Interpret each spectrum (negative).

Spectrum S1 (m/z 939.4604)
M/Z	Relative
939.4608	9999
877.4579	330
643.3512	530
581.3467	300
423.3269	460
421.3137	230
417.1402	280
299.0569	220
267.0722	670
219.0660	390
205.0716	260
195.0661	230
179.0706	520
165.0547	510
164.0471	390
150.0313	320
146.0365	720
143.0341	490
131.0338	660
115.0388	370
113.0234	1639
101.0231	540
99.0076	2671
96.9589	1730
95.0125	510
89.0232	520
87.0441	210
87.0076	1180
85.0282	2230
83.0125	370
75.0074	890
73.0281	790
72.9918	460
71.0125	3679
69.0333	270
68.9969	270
Unassigned. CE 27.5.

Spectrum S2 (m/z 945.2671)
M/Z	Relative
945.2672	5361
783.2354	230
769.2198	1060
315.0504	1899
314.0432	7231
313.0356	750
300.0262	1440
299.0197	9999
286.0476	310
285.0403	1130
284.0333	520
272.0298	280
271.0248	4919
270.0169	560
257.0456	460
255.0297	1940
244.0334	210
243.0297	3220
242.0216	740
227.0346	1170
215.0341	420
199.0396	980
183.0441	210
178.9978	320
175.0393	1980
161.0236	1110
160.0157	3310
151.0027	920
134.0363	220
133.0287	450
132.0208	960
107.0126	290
C44H49O23-; most likely C44H50O23 as [M-H]-. No structure assigned. Confidence 0.98. CE 27.5.
Peak formulas, by exact mass: m/z 133.0287 C8H5O2-; m/z 161.0236 C9H5O3-; m/z 175.0393 C10H7O3-; m/z 199.0396 C12H7O3-; m/z 227.0346 C13H7O4-; m/z 243.0297 C13H7O5-; m/z 257.0456 C14H9O5-; m/z 285.0403 C15H9O6-; m/z 313.0356 C16H9O7-; m/z 314.0432 C16H10O7-•; m/z 315.0504 C16H11O7-; m/z 769.2198 C34H41O20-; m/z 945.2672 C44H49O23- precursor

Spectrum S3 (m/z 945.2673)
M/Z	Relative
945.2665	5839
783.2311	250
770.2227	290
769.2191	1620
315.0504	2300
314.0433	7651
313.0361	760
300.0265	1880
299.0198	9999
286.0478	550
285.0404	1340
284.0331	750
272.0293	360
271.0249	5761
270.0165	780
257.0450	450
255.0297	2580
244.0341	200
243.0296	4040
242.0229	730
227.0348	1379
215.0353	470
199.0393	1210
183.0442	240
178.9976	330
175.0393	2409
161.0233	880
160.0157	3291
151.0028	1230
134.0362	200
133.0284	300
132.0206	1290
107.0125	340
C44H49O23-; most likely C44H50O23 as [M-H]-. No structure assigned. Confidence 0.98. CE 27.5.
Peak formulas, by exact mass: m/z 175.0393 C10H7O3-; m/z 199.0393 C12H7O3-; m/z 215.0353 C12H7O4-; m/z 227.0348 C13H7O4-; m/z 243.0296 C13H7O5-; m/z 257.0450 C14H9O5-; m/z 285.0404 C15H9O6-; m/z 313.0361 C16H9O7-; m/z 314.0433 C16H10O7-•; m/z 315.0504 C16H11O7-; m/z 769.2191 C34H41O20-; m/z 945.2665 C44H49O23- precursor

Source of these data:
Study organism: Sesbania cannabina
Mass spectrometer: Q Exactive
Project: Reference metabolome of Sesbania cannabina, several tissues, redundant spectra removed
